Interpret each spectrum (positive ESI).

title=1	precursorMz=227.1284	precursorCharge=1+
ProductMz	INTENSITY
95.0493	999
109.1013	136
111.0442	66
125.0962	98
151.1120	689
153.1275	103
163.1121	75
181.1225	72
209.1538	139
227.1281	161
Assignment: Composition C12H19O4+; not identified further. Possibly formed in the source. (p = 0.99). Retention 4.1 min.
Assigned peaks: m/z 227.1281 C12H19O4+ (precursor); m/z 181.1225 C11H17O2+ (loss of CH2O2); m/z 163.1121 C11H15O+ (loss of CH2O2 + H2O); m/z 153.1275 C10H17O+ (loss of C2H2O3); m/z 151.1120 C10H15O+ (loss of C2H4O3); m/z 111.0442 C6H7O2+ (loss of C6H12O2); m/z 109.1013 C8H13+ (loss of C4H6O4); m/z 95.0493 C6H7O+ (loss of C6H12O3)

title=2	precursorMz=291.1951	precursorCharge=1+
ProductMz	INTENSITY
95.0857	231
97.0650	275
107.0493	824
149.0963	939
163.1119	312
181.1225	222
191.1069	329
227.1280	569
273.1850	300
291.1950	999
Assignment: Composition C18H27O3+; not identified further. (p = 1.00). Retention 4.2 min.
Assigned peaks: m/z 291.1950 C18H27O3+ (precursor); m/z 273.1850 C18H25O2+ (loss of H2O); m/z 191.1069 C12H15O2+ (loss of C6H12O); m/z 181.1225 C11H17O2+ (loss of C7H10O); m/z 163.1119 C11H15O+ (loss of C7H12O2); m/z 149.0963 C10H13O+ (loss of C8H14O2); m/z 107.0493 C7H7O+ (loss of C11H20O2); m/z 97.0650 C6H9O+ (loss of C12H18O2); m/z 95.0857 C7H11+ (loss of C11H16O3)

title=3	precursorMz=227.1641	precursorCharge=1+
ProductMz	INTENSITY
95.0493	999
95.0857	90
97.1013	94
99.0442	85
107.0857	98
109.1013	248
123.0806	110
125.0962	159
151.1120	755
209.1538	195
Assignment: Likely formula C13H22O3 ([M+H]+, ion C13H23O3+). (p = 0.91). Retention 4.2 min.
Assigned peaks: m/z 209.1538 C13H21O2+ (loss of H2O); m/z 151.1120 C10H15O+ (loss of C3H8O2); m/z 109.1013 C8H13+ (loss of C5H10O3); m/z 107.0857 C8H11+ (loss of C5H12O3); m/z 99.0442 C5H7O2+ (loss of C8H16O); m/z 97.1013 C7H13+ (loss of C6H10O3); m/z 95.0857 C7H11+ (loss of C6H12O3); m/z 95.0493 C6H7O+ (loss of C7H16O2)

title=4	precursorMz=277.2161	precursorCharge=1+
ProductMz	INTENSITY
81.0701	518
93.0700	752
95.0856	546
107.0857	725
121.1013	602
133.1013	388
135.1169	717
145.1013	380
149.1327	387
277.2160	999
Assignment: Composition C18H29O2+; not identified further. (p = 1.00). Retention 4.2 min.
Assigned peaks: m/z 277.2160 C18H29O2+ (precursor); m/z 149.1327 C11H17+ (loss of C7H12O2); m/z 145.1013 C11H13+ (loss of C7H16O2); m/z 107.0857 C8H11+ (loss of C10H18O2); m/z 95.0856 C7H11+ (loss of C11H18O2); m/z 93.0700 C7H9+ (loss of C11H20O2); m/z 81.0701 C6H9+ (loss of C12H20O2)

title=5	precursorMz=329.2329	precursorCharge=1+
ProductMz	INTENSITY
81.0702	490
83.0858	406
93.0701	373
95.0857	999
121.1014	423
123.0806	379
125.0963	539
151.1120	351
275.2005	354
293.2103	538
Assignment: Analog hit: FA 18:2;O | [M+H]+ | delta +31.9898 | +O2. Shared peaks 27, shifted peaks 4. Formula C18H32O5, [M+H]+. Treat the relationship as a lead only. Retention 4.2 min.
Assigned peaks: m/z 293.2103 C18H29O3+ (loss of 2 H2O); m/z 275.2005 C18H27O2+ (loss of 3 H2O); m/z 95.0857 C7H11+; m/z 93.0701 C7H9+; m/z 83.0858 C6H11+; m/z 81.0702 C6H9+

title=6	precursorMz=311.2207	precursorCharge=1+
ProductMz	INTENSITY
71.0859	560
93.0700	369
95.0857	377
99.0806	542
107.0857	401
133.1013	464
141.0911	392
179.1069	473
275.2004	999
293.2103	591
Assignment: Composition C18H31O4+; not identified further. (p = 1.00). Retention 4.2 min.
Assigned peaks: m/z 293.2103 C18H29O3+ (loss of H2O); m/z 275.2004 C18H27O2+ (loss of 2 H2O); m/z 179.1069 C11H15O2+ (loss of C7H16O2); m/z 141.0911 C8H13O2+ (loss of C10H18O2); m/z 107.0857 C8H11+; m/z 99.0806 C6H11O+; m/z 95.0857 C7H11+; m/z 93.0700 C7H9+; m/z 71.0859 C5H11+

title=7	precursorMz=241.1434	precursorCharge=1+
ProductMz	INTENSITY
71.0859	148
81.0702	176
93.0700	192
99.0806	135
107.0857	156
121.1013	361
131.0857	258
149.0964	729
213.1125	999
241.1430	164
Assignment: Composition C13H21O4+; not identified further. (p = 1.00). Retention 4.2 min.
Assigned peaks: m/z 241.1430 C13H21O4+ (precursor); m/z 213.1125 C11H17O4+ (loss of C2H4); m/z 149.0964 C10H13O+ (loss of C3H8O3); m/z 131.0857 C10H11+ (loss of C3H10O4); m/z 107.0857 C8H11+ (loss of C5H10O4); m/z 99.0806 C6H11O+ (loss of C7H10O3); m/z 93.0700 C7H9+ (loss of C6H12O4); m/z 81.0702 C6H9+ (loss of C7H12O4); m/z 71.0859 C5H11+ (loss of C8H10O4)

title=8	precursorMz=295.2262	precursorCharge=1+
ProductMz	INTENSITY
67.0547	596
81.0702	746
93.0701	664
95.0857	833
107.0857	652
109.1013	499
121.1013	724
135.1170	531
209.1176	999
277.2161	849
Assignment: Composition C18H31O3+; not identified further. (p = 1.00). Retention 4.2 min.
Assigned peaks: m/z 277.2161 C18H29O2+ (loss of H2O); m/z 209.1176 C12H17O3+ (loss of C6H14); m/z 109.1013 C8H13+ (loss of C10H18O3); m/z 107.0857 C8H11+ (loss of C10H20O3); m/z 95.0857 C7H11+; m/z 93.0701 C7H9+; m/z 81.0702 C6H9+; m/z 67.0547 C5H7+

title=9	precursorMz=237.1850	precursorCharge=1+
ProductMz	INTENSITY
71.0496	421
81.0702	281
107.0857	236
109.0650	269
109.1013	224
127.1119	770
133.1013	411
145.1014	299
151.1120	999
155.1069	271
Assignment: Composition C15H25O2+; not identified further. (p = 1.00). Retention 4.3 min.
Assigned peaks: m/z 155.1069 C9H15O2+ (loss of C6H10); m/z 151.1120 C10H15O+ (loss of C5H10O); m/z 127.1119 C8H15O+ (loss of C7H10O); m/z 109.1013 C8H13+ (loss of C7H12O2); m/z 109.0650 C7H9O+ (loss of C8H16O); m/z 107.0857 C8H11+ (loss of C7H14O2); m/z 81.0702 C6H9+ (loss of C9H16O2); m/z 71.0496 C4H7O+ (loss of C11H18O)

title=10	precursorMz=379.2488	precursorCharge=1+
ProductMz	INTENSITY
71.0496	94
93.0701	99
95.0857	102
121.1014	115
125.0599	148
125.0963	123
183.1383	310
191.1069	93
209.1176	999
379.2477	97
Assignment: Composition C22H35O5+; not identified further. (p = 1.00). Retention 4.3 min.
Assigned peaks: m/z 379.2477 C22H35O5+ (precursor); m/z 209.1176 C12H17O3+ (loss of C10H18O2); m/z 191.1069 C12H15O2+ (loss of C10H20O3); m/z 183.1383 C11H19O2+ (loss of C11H16O3); m/z 125.0599 C7H9O2+; m/z 95.0857 C7H11+; m/z 93.0701 C7H9+; m/z 71.0496 C4H7O+

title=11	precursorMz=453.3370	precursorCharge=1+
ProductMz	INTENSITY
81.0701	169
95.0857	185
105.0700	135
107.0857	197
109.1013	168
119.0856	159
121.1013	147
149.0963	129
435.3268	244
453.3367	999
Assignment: Composition C30H45O3+; not identified further. (p = 1.00). Retention 4.3 min.
Assigned peaks: m/z 453.3367 C30H45O3+ (precursor); m/z 435.3268 C30H43O2+ (loss of H2O); m/z 149.0963 C10H13O+; m/z 119.0856 C9H11+; m/z 109.1013 C8H13+; m/z 107.0857 C8H11+; m/z 105.0700 C8H9+; m/z 95.0857 C7H11+; m/z 81.0701 C6H9+

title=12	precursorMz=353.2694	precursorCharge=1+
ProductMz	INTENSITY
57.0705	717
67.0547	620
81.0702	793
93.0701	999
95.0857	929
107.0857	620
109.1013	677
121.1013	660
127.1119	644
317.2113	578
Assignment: Likely formula C21H36O4 ([M+H]+, ion C21H37O4+). (p = 0.93). Retention 4.3 min.
Assigned peaks: m/z 127.1119 C8H15O+; m/z 109.1013 C8H13+; m/z 107.0857 C8H11+; m/z 95.0857 C7H11+; m/z 93.0701 C7H9+; m/z 81.0702 C6H9+; m/z 67.0547 C5H7+; m/z 57.0705 C4H9+

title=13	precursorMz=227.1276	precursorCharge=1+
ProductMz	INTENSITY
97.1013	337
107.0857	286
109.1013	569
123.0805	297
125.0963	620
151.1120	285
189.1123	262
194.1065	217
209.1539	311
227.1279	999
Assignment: Composition C12H19O4+; not identified further. (p = 1.00). Retention 4.3 min.
Assigned peaks: m/z 227.1279 C12H19O4+ (precursor); m/z 189.1123 C9H17O4+ (loss of C3H2); m/z 151.1120 C10H15O+ (loss of C2H4O3); m/z 109.1013 C8H13+ (loss of C4H6O4); m/z 107.0857 C8H11+ (loss of C4H8O4); m/z 97.1013 C7H13+ (loss of C5H6O4)

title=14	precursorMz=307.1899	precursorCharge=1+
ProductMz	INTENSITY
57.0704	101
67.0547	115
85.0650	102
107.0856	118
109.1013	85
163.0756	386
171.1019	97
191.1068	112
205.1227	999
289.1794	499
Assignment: Composition C18H27O4+; not identified further. (p = 1.00). Retention 4.4 min.
Assigned peaks: m/z 289.1794 C18H25O3+ (loss of H2O); m/z 205.1227 C13H17O2+ (loss of C5H10O2); m/z 191.1068 C12H15O2+ (loss of C6H12O2); m/z 171.1019 C9H15O3+ (loss of C9H12O); m/z 163.0756 C10H11O2+ (loss of C8H16O2); m/z 109.1013 C8H13+ (loss of C10H14O4); m/z 107.0856 C8H11+; m/z 85.0650 C5H9O+; m/z 67.0547 C5H7+; m/z 57.0704 C4H9+

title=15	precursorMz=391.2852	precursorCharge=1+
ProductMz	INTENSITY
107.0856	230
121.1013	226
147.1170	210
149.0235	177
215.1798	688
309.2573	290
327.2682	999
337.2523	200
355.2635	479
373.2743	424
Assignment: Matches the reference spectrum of 12-Ketolithocholic acid. Formula C24H38O4, ion [M+H]+, structure CC(CCC(=O)O)C1CCC2C3CCC4CC(O)CCC4(C)C3CC(=O)C12C. Class: Lipids and lipid-like molecules > Steroids and steroid derivatives. Retention 4.4 min.
Assigned peaks: m/z 373.2743 C24H37O3+ (loss of H2O); m/z 355.2635 C24H35O2+ (loss of 2 H2O); m/z 337.2523 C24H33O+ (loss of 3 H2O); m/z 327.2682 C23H35O+ (loss of CH2O2 + H2O); m/z 309.2573 C23H33+ (loss of CH6O4); m/z 215.1798 C16H23+ (loss of C8H16O4); m/z 147.1170 C11H15+; m/z 107.0856 C8H11+

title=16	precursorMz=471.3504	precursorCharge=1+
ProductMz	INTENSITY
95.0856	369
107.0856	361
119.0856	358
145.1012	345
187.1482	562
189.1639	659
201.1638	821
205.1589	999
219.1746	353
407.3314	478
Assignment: Composition C30H47O4+; not identified further. (p = 1.00). Retention 4.5 min.
Ranked candidates: euscaphic acid, CC1CCC2(C(=O)O)CCC3(C)C(=CCC4C5(C)CC(O)C(O)C(C)(C)C5CCC43C)C2C1(C)O as [M+H-H2O]+: 0.30; Goreishic acid I, CC1=C2C3=CCC4C5(C)CC(O)C(O)C(C)(C)C5CCC4(C)C3(C)CCC2(C(=O)O)CCC1C as [M+H]+: 0.04; 3-Oxopomolic acid, CC1CCC2(C(=O)O)CCC3(C)C(=CCC4C5(C)CCC(=O)C(C)(C)C5CCC43C)C2C1(C)O as [M+H]+: 0.03; other: 0.63
Assigned peaks: m/z 407.3314 C29H43O+ (loss of CH2O2 + H2O); m/z 219.1746 C15H23O+; m/z 205.1589 C14H21O+; m/z 201.1638 C15H21+; m/z 189.1639 C14H21+; m/z 187.1482 C14H19+; m/z 145.1012 C11H13+; m/z 119.0856 C9H11+; m/z 107.0856 C8H11+; m/z 95.0856 C7H11+

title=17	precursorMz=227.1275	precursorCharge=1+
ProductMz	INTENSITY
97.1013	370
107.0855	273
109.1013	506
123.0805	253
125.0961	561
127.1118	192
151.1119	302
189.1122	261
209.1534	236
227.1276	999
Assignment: Composition C12H19O4+; not identified further. (p = 0.99). Retention 4.5 min.
Assigned peaks: m/z 227.1276 C12H19O4+ (precursor); m/z 189.1122 C9H17O4+ (loss of C3H2); m/z 151.1119 C10H15O+ (loss of C2H4O3); m/z 127.1118 C8H15O+ (loss of C4H4O3); m/z 109.1013 C8H13+ (loss of C4H6O4); m/z 107.0855 C8H11+ (loss of C4H8O4); m/z 97.1013 C7H13+ (loss of C5H6O4)

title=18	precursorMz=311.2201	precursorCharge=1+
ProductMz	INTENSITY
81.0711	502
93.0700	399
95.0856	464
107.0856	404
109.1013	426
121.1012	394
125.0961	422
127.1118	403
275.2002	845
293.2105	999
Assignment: Composition C18H31O4+; not identified further. (p = 1.00). Retention 4.5 min.
Assigned peaks: m/z 293.2105 C18H29O3+ (loss of H2O); m/z 275.2002 C18H27O2+ (loss of 2 H2O); m/z 127.1118 C8H15O+ (loss of C10H16O3); m/z 109.1013 C8H13+; m/z 107.0856 C8H11+; m/z 95.0856 C7H11+; m/z 93.0700 C7H9+

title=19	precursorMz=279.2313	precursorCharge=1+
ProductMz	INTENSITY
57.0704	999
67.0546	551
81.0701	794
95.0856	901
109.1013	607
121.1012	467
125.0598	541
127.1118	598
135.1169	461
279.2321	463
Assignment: Composition C18H31O2+; not identified further. (p = 1.00). Retention 4.5 min.
Assigned peaks: m/z 279.2321 C18H31O2+ (precursor); m/z 127.1118 C8H15O+ (loss of C10H16O); m/z 125.0598 C7H9O2+ (loss of C11H22); m/z 109.1013 C8H13+ (loss of C10H18O2); m/z 95.0856 C7H11+ (loss of C11H20O2); m/z 81.0701 C6H9+ (loss of C12H22O2); m/z 67.0546 C5H7+; m/z 57.0704 C4H9+

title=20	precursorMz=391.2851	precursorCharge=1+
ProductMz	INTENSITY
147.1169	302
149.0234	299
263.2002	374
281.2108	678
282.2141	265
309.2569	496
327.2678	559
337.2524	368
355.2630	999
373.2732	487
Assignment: Likely formula C24H38O4 ([M+H]+, ion C24H39O4+). Class: Steroids and steroid derivatives. (p = 0.78). Retention 4.6 min.
Assigned peaks: m/z 373.2732 C24H37O3+ (loss of H2O); m/z 355.2630 C24H35O2+ (loss of 2 H2O); m/z 337.2524 C24H33O+ (loss of 3 H2O); m/z 327.2678 C23H35O+ (loss of CH2O2 + H2O); m/z 309.2569 C23H33+ (loss of CH6O4); m/z 281.2108 C17H29O3+ (loss of C7H10O); m/z 263.2002 C17H27O2+ (loss of C7H12O2); m/z 149.0234 C8H5O3+; m/z 147.1169 C11H15+

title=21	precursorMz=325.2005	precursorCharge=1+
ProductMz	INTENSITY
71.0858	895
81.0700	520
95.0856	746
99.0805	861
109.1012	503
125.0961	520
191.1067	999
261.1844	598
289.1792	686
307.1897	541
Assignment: Composition C18H29O5+; not identified further. (p = 0.97). Retention 4.6 min.
Assigned peaks: m/z 307.1897 C18H27O4+ (loss of H2O); m/z 289.1792 C18H25O3+ (loss of 2 H2O); m/z 261.1844 C17H25O2+ (loss of CH2O2 + H2O); m/z 191.1067 C12H15O2+ (loss of C6H14O3); m/z 109.1012 C8H13+; m/z 99.0805 C6H11O+; m/z 95.0856 C7H11+; m/z 81.0700 C6H9+; m/z 71.0858 C5H11+

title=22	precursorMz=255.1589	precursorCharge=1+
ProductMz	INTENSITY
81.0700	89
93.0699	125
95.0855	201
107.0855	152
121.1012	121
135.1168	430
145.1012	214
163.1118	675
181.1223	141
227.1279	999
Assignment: Likely formula C14H22O4 ([M+H]+, ion C14H23O4+). (p = 1.00). Retention 4.6 min.
Assigned peaks: m/z 227.1279 C12H19O4+ (loss of C2H4); m/z 181.1223 C11H17O2+ (loss of C3H6O2); m/z 163.1118 C11H15O+ (loss of C3H8O3); m/z 145.1012 C11H13+ (loss of C3H10O4); m/z 107.0855 C8H11+ (loss of C6H12O4); m/z 95.0855 C7H11+ (loss of C7H12O4); m/z 93.0699 C7H9+ (loss of C7H14O4); m/z 81.0700 C6H9+ (loss of C8H14O4)

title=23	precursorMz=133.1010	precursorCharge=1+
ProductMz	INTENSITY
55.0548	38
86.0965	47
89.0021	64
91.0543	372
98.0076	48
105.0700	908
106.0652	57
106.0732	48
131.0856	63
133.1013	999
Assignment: Composition C10H13+; not identified further. (p = 1.00). Retention 4.6 min.
Assigned peaks: m/z 105.0700 C8H9+ (loss of C2H4); m/z 91.0543 C7H7+ (loss of C3H6); m/z 55.0548 C4H7+ (loss of C6H6)

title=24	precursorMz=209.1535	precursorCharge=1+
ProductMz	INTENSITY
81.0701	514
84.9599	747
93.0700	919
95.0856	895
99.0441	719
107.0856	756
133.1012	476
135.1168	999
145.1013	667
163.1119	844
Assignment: Composition C13H21O2+; not identified further. (p = 1.00). Retention 4.6 min.
Assigned peaks: m/z 163.1119 C11H15O+ (loss of C2H6O); m/z 145.1013 C11H13+ (loss of C2H8O2); m/z 107.0856 C8H11+ (loss of C5H10O2); m/z 99.0441 C5H7O2+ (loss of C8H14); m/z 95.0856 C7H11+ (loss of C6H10O2); m/z 93.0700 C7H9+ (loss of C6H12O2); m/z 81.0701 C6H9+ (loss of C7H12O2)

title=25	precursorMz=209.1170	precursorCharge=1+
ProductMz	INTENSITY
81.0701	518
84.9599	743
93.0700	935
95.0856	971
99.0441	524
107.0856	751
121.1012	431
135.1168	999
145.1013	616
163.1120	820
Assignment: Composition C12H17O3+; not identified further. (p = 1.00). Retention 4.7 min.
Assigned peaks: m/z 163.1120 C11H15O+ (loss of CH2O2); m/z 145.1013 C11H13+ (loss of CH2O2 + H2O); m/z 107.0856 C8H11+ (loss of C4H6O3); m/z 99.0441 C5H7O2+ (loss of C7H10O); m/z 95.0856 C7H11+ (loss of C5H6O3); m/z 93.0700 C7H9+ (loss of C5H8O3); m/z 81.0701 C6H9+ (loss of C6H8O3)

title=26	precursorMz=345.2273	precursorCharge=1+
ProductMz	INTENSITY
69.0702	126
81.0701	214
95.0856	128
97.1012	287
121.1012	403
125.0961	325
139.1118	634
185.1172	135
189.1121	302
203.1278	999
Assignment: Best ion formula, uncertain: C18H33O6+. Another ion of the same compound would help confirm this. (p = 0.86). Retention 4.7 min.
Assigned peaks: m/z 203.1278 C10H19O4+ (loss of C8H14O2); m/z 189.1121 C9H17O4+ (loss of C9H16O2); m/z 185.1172 C10H17O3+ (loss of C8H16O3); m/z 139.1118 C9H15O+; m/z 97.1012 C7H13+; m/z 95.0856 C7H11+; m/z 81.0701 C6H9+; m/z 69.0702 C5H9+

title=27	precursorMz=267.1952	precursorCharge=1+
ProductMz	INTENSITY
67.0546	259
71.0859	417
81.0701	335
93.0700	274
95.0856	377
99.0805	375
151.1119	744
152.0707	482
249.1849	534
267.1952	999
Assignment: Composition C16H27O3+; not identified further. (p = 1.00). Retention 4.7 min.
Assigned peaks: m/z 267.1952 C16H27O3+ (precursor); m/z 249.1849 C16H25O2+ (loss of H2O); m/z 151.1119 C10H15O+ (loss of C6H12O2); m/z 99.0805 C6H11O+ (loss of C10H16O2); m/z 95.0856 C7H11+ (loss of C9H16O3); m/z 93.0700 C7H9+ (loss of C9H18O3); m/z 81.0701 C6H9+ (loss of C10H18O3); m/z 71.0859 C5H11+ (loss of C11H16O3); m/z 67.0546 C5H7+

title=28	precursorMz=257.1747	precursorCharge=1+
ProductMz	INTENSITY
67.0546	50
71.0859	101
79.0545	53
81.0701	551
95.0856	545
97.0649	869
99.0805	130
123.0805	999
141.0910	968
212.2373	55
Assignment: Likely formula C14H24O4 ([M+H]+, ion C14H25O4+). (p = 0.82). Retention 4.7 min.
Assigned peaks: m/z 141.0910 C8H13O2+ (loss of C6H12O2); m/z 99.0805 C6H11O+ (loss of C8H14O3); m/z 97.0649 C6H9O+ (loss of C8H16O3); m/z 95.0856 C7H11+ (loss of C7H14O4); m/z 81.0701 C6H9+ (loss of C8H16O4); m/z 79.0545 C6H7+ (loss of C8H18O4); m/z 71.0859 C5H11+ (loss of C9H14O4); m/z 67.0546 C5H7+ (loss of C9H18O4)

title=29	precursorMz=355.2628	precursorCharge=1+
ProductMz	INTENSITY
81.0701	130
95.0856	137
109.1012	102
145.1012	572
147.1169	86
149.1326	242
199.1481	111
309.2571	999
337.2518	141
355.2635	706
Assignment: Composition C24H35O2+; not identified further. Class: Steroids and steroid derivatives. Possibly formed in the source. (p = 1.00). Retention 4.7 min.
Assigned peaks: m/z 355.2635 C24H35O2+ (precursor); m/z 337.2518 C24H33O+ (loss of H2O); m/z 309.2571 C23H33+ (loss of CH2O2); m/z 199.1481 C15H19+ (loss of C9H16O2); m/z 149.1326 C11H17+; m/z 147.1169 C11H15+; m/z 145.1012 C11H13+; m/z 109.1012 C8H13+; m/z 95.0856 C7H11+; m/z 81.0701 C6H9+

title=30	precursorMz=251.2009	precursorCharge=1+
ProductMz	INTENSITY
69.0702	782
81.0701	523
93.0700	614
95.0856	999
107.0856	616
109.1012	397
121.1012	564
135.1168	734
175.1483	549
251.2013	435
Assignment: Likely formula C16H26O2 ([M+H]+, ion C16H27O2+). (p = 0.75). Retention 4.8 min.
Assigned peaks: m/z 251.2013 C16H27O2+ (precursor); m/z 175.1483 C13H19+ (loss of C3H8O2); m/z 109.1012 C8H13+ (loss of C8H14O2); m/z 107.0856 C8H11+ (loss of C8H16O2); m/z 95.0856 C7H11+ (loss of C9H16O2); m/z 93.0700 C7H9+ (loss of C9H18O2); m/z 81.0701 C6H9+ (loss of C10H18O2); m/z 69.0702 C5H9+ (loss of C11H18O2)

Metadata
Sample origin: Homo sapiens
Mass spectrometer: Q Exactive
Preparation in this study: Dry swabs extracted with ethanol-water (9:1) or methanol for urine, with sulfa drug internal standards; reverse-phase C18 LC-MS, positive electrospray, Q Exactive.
Extract: ethanol-water (9:1)
Material: feces
Clinical group: healthy
Method: C18 positive ESI, Q Exactive
Study: Amerindians UrbanizationGradient
